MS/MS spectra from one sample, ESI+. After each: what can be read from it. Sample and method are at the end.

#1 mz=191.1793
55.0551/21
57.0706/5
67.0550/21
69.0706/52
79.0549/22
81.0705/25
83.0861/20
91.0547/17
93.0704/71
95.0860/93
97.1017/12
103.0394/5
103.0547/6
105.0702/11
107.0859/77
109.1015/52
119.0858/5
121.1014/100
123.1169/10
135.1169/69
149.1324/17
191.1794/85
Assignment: Ion formula C14H23+; adduct and structure open. Collision energy 27.5.
Assigned peaks: 55.0551 = C4H7+ (C10H16 lost); 57.0706 = C4H9+ (C10H14 lost); 67.0550 = C5H7+ (C9H16 lost); 69.0706 = C5H9+ (C9H14 lost); 79.0549 = C6H7+ (C8H16 lost); 81.0705 = C6H9+ (C8H14 lost); 83.0861 = C6H11+ (C8H12 lost); 91.0547 = C7H7+ (C7H16 lost); 93.0704 = C7H9+ (C7H14 lost); 95.0860 = C7H11+ (C7H12 lost); 97.1017 = C7H13+ (C7H10 lost); 105.0702 = C8H9+ (C6H14 lost); 107.0859 = C8H11+ (C6H12 lost); 109.1015 = C8H13+ (C6H10 lost); 119.0858 = C9H11+ (C5H12 lost); 121.1014 = C9H13+ (C5H10 lost); 123.1169 = C9H15+ (C5H8 lost); 135.1169 = C10H15+ (C4H8 lost); 149.1324 = C11H17+ (C3H6 lost); 191.1794 = C14H23+ (precursor)

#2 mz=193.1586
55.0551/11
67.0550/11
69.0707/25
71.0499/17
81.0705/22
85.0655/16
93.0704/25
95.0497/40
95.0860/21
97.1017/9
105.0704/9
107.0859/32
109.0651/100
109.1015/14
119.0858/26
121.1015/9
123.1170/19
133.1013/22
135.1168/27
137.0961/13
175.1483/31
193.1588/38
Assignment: Ion formula C13H21O+; adduct and structure open. Collision energy 27.5.
Possible structures for C13H20O [M+H]+ (probability): Ionone, CC(=O)C=CC1C(C)=CCCC1(C)C: 0.39; pseudoionone, CC(=O)C=CC=C(C)CCC=C(C)C: 0.10; 7-methyl-4-propan-2-yl-1,3,3a,4,5,7a-hexahydroinden-2-one, CC1=CCC(C(C)C)C2CC(=O)CC12: 0.04; something else: 0.47
Assigned peaks: 55.0551 = C4H7+ (C9H14O lost); 67.0550 = C5H7+ (C8H14O lost); 69.0707 = C5H9+ (C8H12O lost); 71.0499 = C4H7O+ (C9H14 lost); 81.0705 = C6H9+ (C7H12O lost); 85.0655 = C5H9O+ (C8H12 lost); 93.0704 = C7H9+ (C6H12O lost); 95.0497 = C6H7O+ (C7H14 lost); 95.0860 = C7H11+ (C6H10O lost); 97.1017 = C7H13+ (C6H8O lost); 105.0704 = C8H9+ (C5H12O lost); 107.0859 = C8H11+ (C5H10O lost); 109.0651 = C7H9O+ (C6H12 lost); 109.1015 = C8H13+ (C5H8O lost); 119.0858 = C9H11+ (C4H10O lost); 121.1015 = C9H13+ (C4H8O lost); 123.1170 = C9H15+ (C4H6O lost); 133.1013 = C10H13+ (C3H8O lost); 135.1168 = C10H15+ (C3H6O lost); 137.0961 = C9H13O+ (C4H8 lost); 175.1483 = C13H19+ (H2O lost); 193.1588 = C13H21O+ (precursor)

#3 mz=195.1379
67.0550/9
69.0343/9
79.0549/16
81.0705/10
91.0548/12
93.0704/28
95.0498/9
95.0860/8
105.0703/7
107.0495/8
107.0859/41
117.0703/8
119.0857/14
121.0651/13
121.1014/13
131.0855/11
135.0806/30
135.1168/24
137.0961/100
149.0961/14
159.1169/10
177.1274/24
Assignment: Ion formula C12H19O2+; adduct and structure open. Collision energy 27.5.
Assigned peaks: 67.0550 = C5H7+ (C7H12O2 lost); 69.0343 = C4H5O+ (C8H14O lost); 79.0549 = C6H7+ (C6H12O2 lost); 81.0705 = C6H9+ (C6H10O2 lost); 91.0548 = C7H7+ (C5H12O2 lost); 93.0704 = C7H9+ (C5H10O2 lost); 95.0498 = C6H7O+ (C6H12O lost); 95.0860 = C7H11+ (C5H8O2 lost); 105.0703 = C8H9+ (C4H10O2 lost); 107.0495 = C7H7O+ (C5H12O lost); 107.0859 = C8H11+ (C4H8O2 lost); 117.0703 = C9H9+ (C3H10O2 lost); 119.0857 = C9H11+ (C3H8O2 lost); 121.0651 = C8H9O+ (C4H10O lost); 121.1014 = C9H13+ (C3H6O2 lost); 131.0855 = C10H11+ (C2H8O2 lost); 135.0806 = C9H11O+ (C3H8O lost); 135.1168 = C10H15+ (C2H4O2 lost); 137.0961 = C9H13O+ (C3H6O lost); 149.0961 = C10H13O+ (C2H6O lost); 159.1169 = C12H15+ (2 H2O lost); 177.1274 = C12H17O+ (H2O lost)

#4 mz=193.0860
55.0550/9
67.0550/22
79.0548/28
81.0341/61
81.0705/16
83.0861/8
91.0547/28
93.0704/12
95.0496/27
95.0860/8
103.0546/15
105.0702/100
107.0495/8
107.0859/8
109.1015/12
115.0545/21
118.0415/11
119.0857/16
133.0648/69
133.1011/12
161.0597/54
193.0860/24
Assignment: Ion formula C11H13O3+; adduct and structure open. Collision energy 27.5.
Possible structures (probability): Sinapyl alcohol, COc1cc(C=CCO)cc(OC)c1O as [M+H-H2O]+: 0.46; methyl (2E,4E)-6-(furan-2-yl)hexa-2,4-dienoate, COC(=O)C=CC=CCc1ccco1 as [M+H]+: 0.03; something else: 0.51
Assigned peaks: 55.0550 = C4H7+ (C7H6O3 lost); 67.0550 = C5H7+ (C6H6O3 lost); 79.0548 = C6H7+ (C5H6O3 lost); 81.0341 = C5H5O+ (C6H8O2 lost); 81.0705 = C6H9+ (C5H4O3 lost); 91.0547 = C7H7+ (C4H6O3 lost); 93.0704 = C7H9+ (C4H4O3 lost); 95.0496 = C6H7O+ (C5H6O2 lost); 95.0860 = C7H11+ (C4H2O3 lost); 103.0546 = C8H7+ (C3H6O3 lost); 105.0702 = C8H9+ (C3H4O3 lost); 107.0495 = C7H7O+ (C4H6O2 lost); 107.0859 = C8H11+ (C3H2O3 lost); 109.1015 = C8H13+ (C3O3 lost); 115.0545 = C9H7+ (C2H6O3 lost); 118.0415 = C8H6O+•; 119.0857 = C9H11+ (C2H2O3 lost); 133.0648 = C9H9O+ (C2H4O2 lost); 161.0597 = C10H9O2+ (CH4O lost); 193.0860 = C11H13O3+ (precursor)

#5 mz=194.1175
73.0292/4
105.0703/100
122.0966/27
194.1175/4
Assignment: Likely formula C11H15NO2 ([M+H]+, ion C11H16NO2+). Collision energy 27.5.
Assigned peaks: 73.0292 = C3H5O2+ (C8H11N lost); 105.0703 = C8H9+ (C3H7NO2 lost); 122.0966 = C8H12N+ (C3H4O2 lost); 194.1175 = C11H16NO2+ (precursor)

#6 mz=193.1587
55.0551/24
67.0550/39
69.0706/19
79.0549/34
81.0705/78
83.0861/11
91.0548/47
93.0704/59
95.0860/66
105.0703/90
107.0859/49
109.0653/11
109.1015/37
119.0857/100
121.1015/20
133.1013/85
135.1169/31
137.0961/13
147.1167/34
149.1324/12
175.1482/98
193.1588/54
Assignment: Ion formula C13H21O+; adduct and structure open. Collision energy 27.5.
Assigned peaks: 55.0551 = C4H7+ (C9H14O lost); 67.0550 = C5H7+ (C8H14O lost); 69.0706 = C5H9+ (C8H12O lost); 79.0549 = C6H7+ (C7H14O lost); 81.0705 = C6H9+ (C7H12O lost); 83.0861 = C6H11+ (C7H10O lost); 91.0548 = C7H7+ (C6H14O lost); 93.0704 = C7H9+ (C6H12O lost); 95.0860 = C7H11+ (C6H10O lost); 105.0703 = C8H9+ (C5H12O lost); 107.0859 = C8H11+ (C5H10O lost); 109.0653 = C7H9O+ (C6H12 lost); 109.1015 = C8H13+ (C5H8O lost); 119.0857 = C9H11+ (C4H10O lost); 121.1015 = C9H13+ (C4H8O lost); 133.1013 = C10H13+ (C3H8O lost); 135.1169 = C10H15+ (C3H6O lost); 137.0961 = C9H13O+ (C4H8 lost); 147.1167 = C11H15+ (C2H6O lost); 149.1324 = C11H17+ (C2H4O lost); 175.1482 = C13H19+ (H2O lost); 193.1588 = C13H21O+ (precursor)

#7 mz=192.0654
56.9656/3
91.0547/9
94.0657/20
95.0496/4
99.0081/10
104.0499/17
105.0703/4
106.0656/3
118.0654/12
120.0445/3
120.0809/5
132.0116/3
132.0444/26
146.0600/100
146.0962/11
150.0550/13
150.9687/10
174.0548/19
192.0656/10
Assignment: Likely formula C10H9NO3 ([M+H]+, ion C10H10NO3+). Collision energy 27.5.
Assigned peaks: 91.0547 = C7H7+ (C3H3NO3 lost); 94.0657 = C6H8N+ (C4H2O3 lost); 99.0081 = C4H3O3+ (C6H7N lost); 104.0499 = C7H6N+ (C3H4O3 lost); 105.0703 = C8H9+ (C2HNO3 lost); 118.0654 = C8H8N+ (C2H2O3 lost); 120.0809 = C8H10N+ (C2O3 lost); 132.0444 = C8H6NO+ (C2H4O2 lost); 146.0600 = C9H8NO+ (CH2O2 lost); 150.0550 = C8H8NO2+ (C2H2O lost); 174.0548 = C10H8NO2+ (H2O lost); 192.0656 = C10H10NO3+ (precursor)

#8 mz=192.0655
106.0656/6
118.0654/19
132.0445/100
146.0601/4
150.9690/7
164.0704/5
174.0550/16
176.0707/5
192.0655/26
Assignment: Ion formula C10H10NO3+; adduct and structure open. Collision energy 27.5.
Assigned peaks: 106.0656 = C7H8N+ (C3H2O3 lost); 118.0654 = C8H8N+ (C2H2O3 lost); 132.0445 = C8H6NO+ (C2H4O2 lost); 164.0704 = C9H10NO2+ (CO lost); 174.0550 = C10H8NO2+ (H2O lost); 192.0655 = C10H10NO3+ (precursor)

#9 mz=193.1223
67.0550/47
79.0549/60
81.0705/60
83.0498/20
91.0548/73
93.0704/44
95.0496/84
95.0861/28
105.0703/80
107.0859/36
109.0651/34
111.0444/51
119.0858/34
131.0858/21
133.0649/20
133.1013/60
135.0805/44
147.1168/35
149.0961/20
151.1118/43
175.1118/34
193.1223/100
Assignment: Ion formula C12H17O2+; adduct and structure open. Collision energy 27.5.
Assigned peaks: 67.0550 = C5H7+ (C7H10O2 lost); 79.0549 = C6H7+ (C6H10O2 lost); 81.0705 = C6H9+ (C6H8O2 lost); 83.0498 = C5H7O+ (C7H10O lost); 91.0548 = C7H7+ (C5H10O2 lost); 93.0704 = C7H9+ (C5H8O2 lost); 95.0496 = C6H7O+ (C6H10O lost); 95.0861 = C7H11+ (C5H6O2 lost); 105.0703 = C8H9+ (C4H8O2 lost); 107.0859 = C8H11+ (C4H6O2 lost); 109.0651 = C7H9O+ (C5H8O lost); 111.0444 = C6H7O2+ (C6H10 lost); 119.0858 = C9H11+ (C3H6O2 lost); 131.0858 = C10H11+ (C2H6O2 lost); 133.0649 = C9H9O+ (C3H8O lost); 133.1013 = C10H13+ (C2H4O2 lost); 135.0805 = C9H11O+ (C3H6O lost); 147.1168 = C11H15+ (CH2O2 lost); 149.0961 = C10H13O+ (C2H4O lost); 151.1118 = C10H15O+ (C2H2O lost); 175.1118 = C12H15O+ (H2O lost); 193.1223 = C12H17O2+ (precursor)

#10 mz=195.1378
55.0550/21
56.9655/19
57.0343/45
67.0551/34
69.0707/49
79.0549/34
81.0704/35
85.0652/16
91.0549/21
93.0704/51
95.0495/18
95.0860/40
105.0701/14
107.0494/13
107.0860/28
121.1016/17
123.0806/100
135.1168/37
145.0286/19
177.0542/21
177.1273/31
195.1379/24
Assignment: Likely formula C12H18O2 ([M+H]+, ion C12H19O2+). Collision energy 27.5.
Assigned peaks: 55.0550 = C4H7+ (C8H12O2 lost); 57.0343 = C3H5O+ (C9H14O lost); 67.0551 = C5H7+ (C7H12O2 lost); 69.0707 = C5H9+ (C7H10O2 lost); 79.0549 = C6H7+ (C6H12O2 lost); 81.0704 = C6H9+ (C6H10O2 lost); 85.0652 = C5H9O+ (C7H10O lost); 91.0549 = C7H7+ (C5H12O2 lost); 93.0704 = C7H9+ (C5H10O2 lost); 95.0495 = C6H7O+ (C6H12O lost); 95.0860 = C7H11+ (C5H8O2 lost); 105.0701 = C8H9+ (C4H10O2 lost); 107.0494 = C7H7O+ (C5H12O lost); 107.0860 = C8H11+ (C4H8O2 lost); 121.1016 = C9H13+ (C3H6O2 lost); 123.0806 = C8H11O+ (C4H8O lost); 135.1168 = C10H15+ (C2H4O2 lost); 177.1273 = C12H17O+ (H2O lost); 195.1379 = C12H19O2+ (precursor)

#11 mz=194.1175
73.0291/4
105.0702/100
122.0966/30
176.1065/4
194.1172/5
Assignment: Likely formula C11H15NO2 ([M+H]+, ion C11H16NO2+). Collision energy 27.5.
Assigned peaks: 73.0291 = C3H5O2+ (C8H11N lost); 105.0702 = C8H9+ (C3H7NO2 lost); 122.0966 = C8H12N+ (C3H4O2 lost); 194.1172 = C11H16NO2+ (precursor)

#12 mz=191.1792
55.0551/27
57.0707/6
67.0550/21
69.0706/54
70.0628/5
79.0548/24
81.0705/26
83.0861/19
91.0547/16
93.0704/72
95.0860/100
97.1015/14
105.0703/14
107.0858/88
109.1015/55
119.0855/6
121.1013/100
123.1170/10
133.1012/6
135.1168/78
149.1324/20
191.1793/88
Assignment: Ion formula C14H23+; adduct and structure open. Collision energy 27.5.
Assigned peaks: 55.0551 = C4H7+ (C10H16 lost); 57.0707 = C4H9+ (C10H14 lost); 67.0550 = C5H7+ (C9H16 lost); 69.0706 = C5H9+ (C9H14 lost); 79.0548 = C6H7+ (C8H16 lost); 81.0705 = C6H9+ (C8H14 lost); 83.0861 = C6H11+ (C8H12 lost); 91.0547 = C7H7+ (C7H16 lost); 93.0704 = C7H9+ (C7H14 lost); 95.0860 = C7H11+ (C7H12 lost); 97.1015 = C7H13+ (C7H10 lost); 105.0703 = C8H9+ (C6H14 lost); 107.0858 = C8H11+ (C6H12 lost); 109.1015 = C8H13+ (C6H10 lost); 119.0855 = C9H11+ (C5H12 lost); 121.1013 = C9H13+ (C5H10 lost); 123.1170 = C9H15+ (C5H8 lost); 133.1012 = C10H13+ (C4H10 lost); 135.1168 = C10H15+ (C4H8 lost); 149.1324 = C11H17+ (C3H6 lost); 191.1793 = C14H23+ (precursor)

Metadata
Organism listed for the study: Sesbania cannabina
Acquired on: Q Exactive
Dataset: Reference metabolome of Sesbania cannabina, several tissues, redundant spectra removed
